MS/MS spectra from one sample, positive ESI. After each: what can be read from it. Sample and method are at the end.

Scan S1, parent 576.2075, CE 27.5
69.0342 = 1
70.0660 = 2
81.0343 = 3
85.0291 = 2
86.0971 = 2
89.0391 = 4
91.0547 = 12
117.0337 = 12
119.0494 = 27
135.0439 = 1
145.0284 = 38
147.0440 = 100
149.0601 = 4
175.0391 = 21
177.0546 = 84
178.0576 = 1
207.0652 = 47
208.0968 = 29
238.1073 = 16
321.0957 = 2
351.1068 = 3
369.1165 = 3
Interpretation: Ion formula C28H34NO12+; adduct and structure open. Estimated probability 0.99.
Peak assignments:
  91.0547 = C7H7+
  117.0337 = C8H5O+
  119.0494 = C8H7O+
  145.0284 = C9H5O2+
  147.0440 = C9H7O2+
  175.0391 = C10H7O3+
  177.0546 = C10H9O3+
  207.0652 = C11H11O4+
  208.0968 = C11H14NO3+
  238.1073 = C12H16NO4+

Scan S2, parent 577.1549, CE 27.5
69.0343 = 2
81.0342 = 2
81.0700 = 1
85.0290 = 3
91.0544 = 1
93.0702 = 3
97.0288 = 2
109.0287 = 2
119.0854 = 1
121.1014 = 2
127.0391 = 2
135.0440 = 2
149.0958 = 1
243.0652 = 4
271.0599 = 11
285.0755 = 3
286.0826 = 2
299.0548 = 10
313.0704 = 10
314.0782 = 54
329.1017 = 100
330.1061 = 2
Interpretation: C27H29O14+; most likely C27H28O14 as [M+H]+. No structure assigned. Estimated probability 0.95.
Peak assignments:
  243.0652 = C14H11O4+
  271.0599 = C15H11O5+
  299.0548 = C16H11O6+
  313.0704 = C17H13O6+
  314.0782 = C17H14O6+•
  329.1017 = C18H17O6+

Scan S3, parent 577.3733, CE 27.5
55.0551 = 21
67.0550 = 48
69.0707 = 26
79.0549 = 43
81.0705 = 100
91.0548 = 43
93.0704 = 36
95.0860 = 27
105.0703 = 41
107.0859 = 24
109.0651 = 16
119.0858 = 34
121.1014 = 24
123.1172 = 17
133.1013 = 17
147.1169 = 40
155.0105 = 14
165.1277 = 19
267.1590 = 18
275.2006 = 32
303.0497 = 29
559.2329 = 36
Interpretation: Ion formula C33H53O8+; adduct and structure open. Estimated probability 0.96.
Peak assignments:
  55.0551 = C4H7+
  67.0550 = C5H7+
  69.0707 = C5H9+
  79.0549 = C6H7+
  81.0705 = C6H9+
  91.0548 = C7H7+
  93.0704 = C7H9+
  95.0860 = C7H11+
  105.0703 = C8H9+
  107.0859 = C8H11+
  109.0651 = C7H9O+
  119.0858 = C9H11+
  121.1014 = C9H13+
  123.1172 = C9H15+
  133.1013 = C10H13+
  147.1169 = C11H15+
  165.1277 = C11H17O+
  267.1590 = C15H23O4+
  275.2006 = C18H27O2+

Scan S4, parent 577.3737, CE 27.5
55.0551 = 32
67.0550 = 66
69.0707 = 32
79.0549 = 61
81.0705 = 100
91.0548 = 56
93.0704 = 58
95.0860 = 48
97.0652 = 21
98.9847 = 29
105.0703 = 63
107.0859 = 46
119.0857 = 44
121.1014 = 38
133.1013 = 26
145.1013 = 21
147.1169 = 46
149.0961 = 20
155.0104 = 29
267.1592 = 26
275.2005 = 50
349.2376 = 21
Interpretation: Ion formula C33H53O8+; adduct and structure open. Estimated probability 0.96.
Peak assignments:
  55.0551 = C4H7+
  67.0550 = C5H7+
  69.0707 = C5H9+
  79.0549 = C6H7+
  81.0705 = C6H9+
  91.0548 = C7H7+
  93.0704 = C7H9+
  95.0860 = C7H11+
  97.0652 = C6H9O+
  105.0703 = C8H9+
  107.0859 = C8H11+
  119.0857 = C9H11+
  121.1014 = C9H13+
  133.1013 = C10H13+
  145.1013 = C11H13+
  147.1169 = C11H15+
  149.0961 = C10H13O+
  267.1592 = C15H23O4+
  275.2005 = C18H27O2+
  349.2376 = C21H33O4+

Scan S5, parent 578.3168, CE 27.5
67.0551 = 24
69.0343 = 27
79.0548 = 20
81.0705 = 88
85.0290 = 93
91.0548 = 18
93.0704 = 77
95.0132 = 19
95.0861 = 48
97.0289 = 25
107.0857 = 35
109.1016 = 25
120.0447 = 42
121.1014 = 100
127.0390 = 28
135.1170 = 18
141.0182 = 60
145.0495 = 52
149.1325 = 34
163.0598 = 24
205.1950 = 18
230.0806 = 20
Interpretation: Ion formula C27H48NO12+; adduct and structure open. Estimated probability 1.00.
Peak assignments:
  67.0551 = C5H7+
  69.0343 = C4H5O+
  79.0548 = C6H7+
  81.0705 = C6H9+
  85.0290 = C4H5O2+
  91.0548 = C7H7+
  93.0704 = C7H9+
  95.0132 = C5H3O2+
  95.0861 = C7H11+
  97.0289 = C5H5O2+
  107.0857 = C8H11+
  109.1016 = C8H13+
  121.1014 = C9H13+
  127.0390 = C6H7O3+
  135.1170 = C10H15+
  141.0182 = C6H5O4+
  145.0495 = C6H9O4+
  149.1325 = C11H17+
  163.0598 = C6H11O5+
  205.1950 = C15H25+
  230.0806 = C13H12NO3+

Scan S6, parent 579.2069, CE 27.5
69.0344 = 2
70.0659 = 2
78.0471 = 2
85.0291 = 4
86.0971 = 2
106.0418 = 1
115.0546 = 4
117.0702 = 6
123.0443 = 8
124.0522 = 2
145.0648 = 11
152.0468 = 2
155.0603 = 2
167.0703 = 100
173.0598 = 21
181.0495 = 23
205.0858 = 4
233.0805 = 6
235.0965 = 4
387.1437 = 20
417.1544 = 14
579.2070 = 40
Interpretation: Ion formula C28H35O13+; adduct and structure open. Estimated probability 1.00.
Peak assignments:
  85.0291 = C4H5O2+
  117.0702 = C9H9+
  123.0443 = C7H7O2+
  145.0648 = C10H9O+
  167.0703 = C9H11O3+
  173.0598 = C11H9O2+
  181.0495 = C9H9O4+
  205.0858 = C12H13O3+
  233.0805 = C13H13O4+
  235.0965 = C13H15O4+
  387.1437 = C21H23O7+
  417.1544 = C22H25O8+
  579.2070 = precursor

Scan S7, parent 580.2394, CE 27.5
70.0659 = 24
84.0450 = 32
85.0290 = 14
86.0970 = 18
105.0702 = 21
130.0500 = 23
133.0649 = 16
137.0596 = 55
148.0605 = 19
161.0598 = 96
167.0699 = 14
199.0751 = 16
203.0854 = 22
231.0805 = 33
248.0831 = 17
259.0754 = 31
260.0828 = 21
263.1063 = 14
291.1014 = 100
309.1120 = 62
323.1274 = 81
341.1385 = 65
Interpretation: Ion formula C28H38NO12+; adduct and structure open. Estimated probability 1.00.
Peak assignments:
  85.0290 = C4H5O2+
  105.0702 = C8H9+
  133.0649 = C9H9O+
  137.0596 = C8H9O2+
  161.0598 = C10H9O2+
  167.0699 = C9H11O3+
  199.0751 = C13H11O2+
  203.0854 = C16H11+
  231.0805 = C17H11O+
  248.0831 = C17H12O2+•
  259.0754 = C18H11O2+
  260.0828 = C18H12O2+•
  263.1063 = C18H15O2+
  291.1014 = C19H15O3+
  309.1120 = C19H17O4+
  323.1274 = C20H19O4+
  341.1385 = C20H21O5+

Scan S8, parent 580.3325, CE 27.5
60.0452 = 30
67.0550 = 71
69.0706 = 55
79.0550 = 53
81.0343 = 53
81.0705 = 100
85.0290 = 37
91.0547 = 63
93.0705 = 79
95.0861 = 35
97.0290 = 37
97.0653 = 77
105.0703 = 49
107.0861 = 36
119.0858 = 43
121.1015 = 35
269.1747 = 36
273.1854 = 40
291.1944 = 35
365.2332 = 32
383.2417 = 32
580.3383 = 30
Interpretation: Ion formula C27H50NO12+; adduct and structure open. Estimated probability 0.97.
Peak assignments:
  67.0550 = C5H7+
  69.0706 = C5H9+
  79.0550 = C6H7+
  81.0343 = C5H5O+
  81.0705 = C6H9+
  85.0290 = C4H5O2+
  91.0547 = C7H7+
  93.0705 = C7H9+
  95.0861 = C7H11+
  97.0290 = C5H5O2+
  97.0653 = C6H9O+
  105.0703 = C8H9+
  107.0861 = C8H11+
  119.0858 = C9H11+
  121.1015 = C9H13+
  269.1747 = C15H25O4+
  273.1854 = C18H25O2+
  580.3383 = precursor

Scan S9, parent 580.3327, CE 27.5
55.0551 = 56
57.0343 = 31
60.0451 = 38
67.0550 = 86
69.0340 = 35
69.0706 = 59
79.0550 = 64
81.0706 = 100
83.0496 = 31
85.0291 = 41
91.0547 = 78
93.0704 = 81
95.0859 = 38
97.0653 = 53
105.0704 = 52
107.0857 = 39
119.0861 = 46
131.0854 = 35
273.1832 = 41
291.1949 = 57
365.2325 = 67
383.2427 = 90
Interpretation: Ion formula C27H50NO12+; adduct and structure open. Estimated probability 0.97.
Peak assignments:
  55.0551 = C4H7+
  57.0343 = C3H5O+
  67.0550 = C5H7+
  69.0340 = C4H5O+
  69.0706 = C5H9+
  79.0550 = C6H7+
  81.0706 = C6H9+
  83.0496 = C5H7O+
  85.0291 = C4H5O2+
  91.0547 = C7H7+
  93.0704 = C7H9+
  95.0859 = C7H11+
  97.0653 = C6H9O+
  105.0704 = C8H9+
  107.0857 = C8H11+
  119.0861 = C9H11+
  131.0854 = C10H11+
  291.1949 = C18H27O3+
  383.2427 = C21H35O6+

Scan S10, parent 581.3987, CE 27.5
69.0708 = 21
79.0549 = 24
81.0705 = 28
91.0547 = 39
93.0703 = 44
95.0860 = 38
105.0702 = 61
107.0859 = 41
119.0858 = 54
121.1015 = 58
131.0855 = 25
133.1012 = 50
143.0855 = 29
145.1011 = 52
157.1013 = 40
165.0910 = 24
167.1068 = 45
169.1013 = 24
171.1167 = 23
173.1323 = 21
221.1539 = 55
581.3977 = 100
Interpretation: C40H53O3+; most likely C40H52O3 as [M+H]+. No structure assigned. Estimated probability 0.76.
Peak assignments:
  69.0708 = C5H9+
  79.0549 = C6H7+
  81.0705 = C6H9+
  91.0547 = C7H7+
  93.0703 = C7H9+
  95.0860 = C7H11+
  105.0702 = C8H9+
  107.0859 = C8H11+
  119.0858 = C9H11+
  121.1015 = C9H13+
  131.0855 = C10H11+
  133.1012 = C10H13+
  143.0855 = C11H11+
  145.1011 = C11H13+
  157.1013 = C12H13+
  165.0910 = C10H13O2+
  167.1068 = C10H15O2+
  169.1013 = C13H13+
  171.1167 = C13H15+
  173.1323 = C13H17+
  221.1539 = C14H21O2+
  581.3977 = precursor

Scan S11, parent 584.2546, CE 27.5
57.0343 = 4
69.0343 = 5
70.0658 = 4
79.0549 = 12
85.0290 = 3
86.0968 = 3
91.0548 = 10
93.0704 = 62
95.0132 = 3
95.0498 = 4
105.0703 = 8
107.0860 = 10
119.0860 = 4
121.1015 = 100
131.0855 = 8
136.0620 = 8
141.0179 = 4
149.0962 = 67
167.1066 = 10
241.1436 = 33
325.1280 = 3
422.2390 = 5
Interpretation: C24H42NO15+; most likely C24H38O15 as [M+NH4]+. No structure assigned. Estimated probability 0.99.
Peak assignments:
  69.0343 = C4H5O+
  79.0549 = C6H7+
  91.0548 = C7H7+
  93.0704 = C7H9+
  95.0498 = C6H7O+
  105.0703 = C8H9+
  107.0860 = C8H11+
  121.1015 = C9H13+
  131.0855 = C10H11+
  141.0179 = C6H5O4+
  149.0962 = C10H13O+
  167.1066 = C10H15O2+
  241.1436 = C13H21O4+
  422.2390 = C19H36NO9+

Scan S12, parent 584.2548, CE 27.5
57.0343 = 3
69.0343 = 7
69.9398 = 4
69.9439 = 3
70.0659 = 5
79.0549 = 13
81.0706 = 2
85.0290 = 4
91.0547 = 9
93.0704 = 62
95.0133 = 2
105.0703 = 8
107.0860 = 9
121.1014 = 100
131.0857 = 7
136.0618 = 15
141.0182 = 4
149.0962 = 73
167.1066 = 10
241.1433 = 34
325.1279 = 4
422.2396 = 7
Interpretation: C24H42NO15+; most likely C24H38O15 as [M+NH4]+. No structure assigned. Estimated probability 0.99.
Peak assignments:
  69.0343 = C4H5O+
  79.0549 = C6H7+
  91.0547 = C7H7+
  93.0704 = C7H9+
  105.0703 = C8H9+
  107.0860 = C8H11+
  121.1014 = C9H13+
  131.0857 = C10H11+
  141.0182 = C6H5O4+
  149.0962 = C10H13O+
  167.1066 = C10H15O2+
  241.1433 = C13H21O4+
  422.2396 = C19H36NO9+

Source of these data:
Organism listed for the study: Albizia julibrissin
Acquired on: Q Exactive
Data set: Reference metabolome of Albizia julibrissin, several tissues, redundant spectra removed
